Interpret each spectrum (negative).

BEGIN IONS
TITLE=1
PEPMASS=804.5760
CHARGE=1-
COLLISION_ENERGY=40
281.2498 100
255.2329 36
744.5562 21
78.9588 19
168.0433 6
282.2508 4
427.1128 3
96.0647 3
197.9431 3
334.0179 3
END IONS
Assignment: [M+HCOO]- of PC 16:0_18:1, C42H82NO8P (rule-based lipid annotation). Double-bond positions are not determined. Retention 14.7 min.
Peak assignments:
78.9588 O3P-
168.0433 C4H11NO4P-
255.2329 C16H31O2-
744.5562 C41H79NO8P- (C2H4O2 lost)

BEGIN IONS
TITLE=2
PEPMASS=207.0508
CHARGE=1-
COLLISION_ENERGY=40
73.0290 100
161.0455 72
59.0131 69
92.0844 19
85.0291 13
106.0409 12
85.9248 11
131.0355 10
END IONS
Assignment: Ion formula C7H11O7-; adduct and structure open. Retention 14.7 min.
Peak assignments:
59.0131 C2H3O2-
73.0290 C3H5O2-
85.0291 C4H5O2-
131.0355 C5H7O4- (C2H4O3 lost)
161.0455 C6H9O5- (CH2O2 lost)

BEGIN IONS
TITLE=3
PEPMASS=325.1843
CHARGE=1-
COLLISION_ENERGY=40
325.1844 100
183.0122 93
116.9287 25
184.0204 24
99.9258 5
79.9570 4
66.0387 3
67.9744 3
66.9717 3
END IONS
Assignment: C18H29O3S-; most likely C18H30O3S as [M-H]-. No structure assigned. Likely class: Benzene and substituted derivatives. Retention 14.7 min.
Peak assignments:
183.0122 C8H7O3S-
184.0204 C8H8O3S-•
325.1844 C18H29O3S- (precursor)
Possible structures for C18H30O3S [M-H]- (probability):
4-dodecan-3-ylbenzenesulfonic acid, CCCCCCCCCC(CC)c1ccc(S(=O)(=O)O)cc1 0.18
4-dodecan-2-ylbenzenesulfonic acid, CCCCCCCCCCC(C)c1ccc(S(=O)(=O)O)cc1 0.10
Dodecylbenzenesulfonic acid, CCCCCCCCCCCCc1ccc(S(=O)(=O)O)cc1 0.08
4-dodecan-4-ylbenzenesulfonic acid, CCCCCCCCC(CCC)c1ccc(S(=O)(=O)O)cc1 0.03
something else 0.61

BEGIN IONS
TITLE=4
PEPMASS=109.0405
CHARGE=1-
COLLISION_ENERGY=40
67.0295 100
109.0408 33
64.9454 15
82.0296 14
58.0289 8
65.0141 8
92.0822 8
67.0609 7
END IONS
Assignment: C5H5N2O-; most likely C5H6N2O as [M-H]-. No structure assigned. Retention 14.7 min.
Peak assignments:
65.0141 C3HN2- (C2H4O lost)
67.0295 C3H3N2- (C2H2O lost)
82.0296 C4H4NO- (HCN lost)
109.0408 C5H5N2O- (precursor)
Possible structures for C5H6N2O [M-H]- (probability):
N-[(Z)-2-cyanoethenyl]acetamide, CC(=O)NC=CC#N 0.43
N-(1-cyanoethenyl)acetamide, C=C(C#N)NC(C)=O 0.08
something else 0.49

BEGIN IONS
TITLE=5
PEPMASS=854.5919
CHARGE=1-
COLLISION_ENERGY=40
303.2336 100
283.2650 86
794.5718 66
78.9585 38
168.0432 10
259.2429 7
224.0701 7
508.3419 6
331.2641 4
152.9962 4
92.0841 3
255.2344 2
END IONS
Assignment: [M+HCOO]- of PC 18:0_20:4, C46H84NO8P (rule-based lipid annotation). Retention 14.8 min.
Peak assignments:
78.9585 O3P-
168.0432 C4H11NO4P-
224.0701 C7H15NO5P-
259.2429 C19H31-
283.2650 C18H35O2-
303.2336 C20H31O2-
331.2641 C22H35O2-
508.3419 C25H51NO7P-
794.5718 C45H81NO8P- (C2H4O2 lost)

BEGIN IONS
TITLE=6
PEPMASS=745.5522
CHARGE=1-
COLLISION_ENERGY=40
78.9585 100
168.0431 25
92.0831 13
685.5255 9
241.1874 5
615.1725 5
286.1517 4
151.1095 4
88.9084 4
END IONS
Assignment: C40H78N2O8P-; most likely C39H77N2O6P as [M+HCOO]-. No structure assigned. Likely class: Sphingolipids. Retention 14.8 min.
Peak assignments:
78.9585 O3P-
168.0431 C4H11NO4P-

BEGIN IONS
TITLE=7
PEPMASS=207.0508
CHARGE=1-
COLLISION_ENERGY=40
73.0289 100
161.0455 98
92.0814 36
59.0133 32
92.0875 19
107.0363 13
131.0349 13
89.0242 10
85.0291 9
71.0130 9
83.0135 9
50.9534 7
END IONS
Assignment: Ion formula C7H11O7-; adduct and structure open. Retention 14.9 min.
Peak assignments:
59.0133 C2H3O2-
71.0130 C3H3O2-
73.0289 C3H5O2-
83.0135 C4H3O2-
85.0291 C4H5O2-
89.0242 C3H5O3-
131.0349 C5H7O4- (C2H4O3 lost)
161.0455 C6H9O5- (CH2O2 lost)

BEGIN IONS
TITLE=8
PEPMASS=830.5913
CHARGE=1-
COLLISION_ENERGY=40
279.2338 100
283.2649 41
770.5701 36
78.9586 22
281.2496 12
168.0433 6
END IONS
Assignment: [M+HCOO]- of PC 18:0_18:2, C44H84NO8P (rule-based lipid annotation). Retention 14.9 min.
Peak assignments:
78.9586 O3P-
168.0433 C4H11NO4P-
279.2338 C18H31O2-
281.2496 C18H33O2-
283.2649 C18H35O2-
770.5701 C43H81NO8P- (C2H4O2 lost)

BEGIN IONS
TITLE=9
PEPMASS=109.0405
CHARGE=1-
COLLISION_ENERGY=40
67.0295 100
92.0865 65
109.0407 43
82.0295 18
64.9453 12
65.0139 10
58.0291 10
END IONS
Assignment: C5H5N2O-; most likely C5H6N2O as [M-H]-. No structure assigned. Retention 14.9 min.
Peak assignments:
65.0139 C3HN2- (C2H4O lost)
67.0295 C3H3N2- (C2H2O lost)
82.0295 C4H4NO- (HCN lost)
109.0407 C5H5N2O- (precursor)
Possible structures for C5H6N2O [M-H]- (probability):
N-[(Z)-2-cyanoethenyl]acetamide, CC(=O)NC=CC#N 0.43
N-(1-cyanoethenyl)acetamide, C=C(C#N)NC(C)=O 0.08
something else 0.49

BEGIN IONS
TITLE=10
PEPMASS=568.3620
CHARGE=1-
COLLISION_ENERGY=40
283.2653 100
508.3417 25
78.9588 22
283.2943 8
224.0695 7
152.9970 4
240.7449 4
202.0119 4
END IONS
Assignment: Lipid: LPC 18:0 (C26H54NO7P, [M+HCOO]-). The spectrum gives chain length, not branching or attachment site. Retention 14.9 min.
Peak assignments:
78.9588 O3P-
224.0695 C7H15NO5P-
283.2653 C18H35O2-
508.3417 C25H51NO7P- (C2H4O2 lost)

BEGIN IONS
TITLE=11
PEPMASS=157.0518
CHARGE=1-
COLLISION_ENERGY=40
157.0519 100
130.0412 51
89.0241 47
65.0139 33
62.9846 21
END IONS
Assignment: C8H5N4-; most likely C8H6N4 as [M-H]-. No structure assigned. Retention 14.9 min.
Peak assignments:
65.0139 C3HN2- (C5H4N2 lost)
130.0412 C7H4N3- (HCN lost)
157.0519 C8H5N4- (precursor)
Possible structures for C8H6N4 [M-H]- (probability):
5,6-dimethylpyrazine-2,3-dicarbonitrile, Cc1nc(C#N)c(C#N)nc1C 0.37
C1=Cn2ncc3nccc(c32)N1 0.05
something else 0.58

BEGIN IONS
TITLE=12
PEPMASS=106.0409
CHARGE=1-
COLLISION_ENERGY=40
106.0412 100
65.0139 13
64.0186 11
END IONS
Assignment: C5H4N3-; most likely C5H5N3 as [M-H]-. No structure assigned. Retention 14.9 min.
Peak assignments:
64.0186 C4H2N- (CH2N2 lost)
65.0139 C3HN2- (C2H3N lost)
106.0412 C5H4N3- (precursor)
Possible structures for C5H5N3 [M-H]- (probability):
2-(1-aminoethylidene)propanedinitrile, CC(N)=C(C#N)C#N 0.06
CC(CC#N)=NC#N (in silico) 0.05
something else 0.89

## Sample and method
Sample origin: Canis lupus familiaris
Instrument: Thermo Q Exactive Orbitrap
Preparation in this study: Serum (100 µL) precipitated with 8:1:1 acetonitrile:methanol:acetone, dried, reconstituted in 0.1% formic acid; reversed-phase C18-PFP UHPLC, Q Exactive Orbitrap, positive and negative ESI separate injections.
Material: serum
Sample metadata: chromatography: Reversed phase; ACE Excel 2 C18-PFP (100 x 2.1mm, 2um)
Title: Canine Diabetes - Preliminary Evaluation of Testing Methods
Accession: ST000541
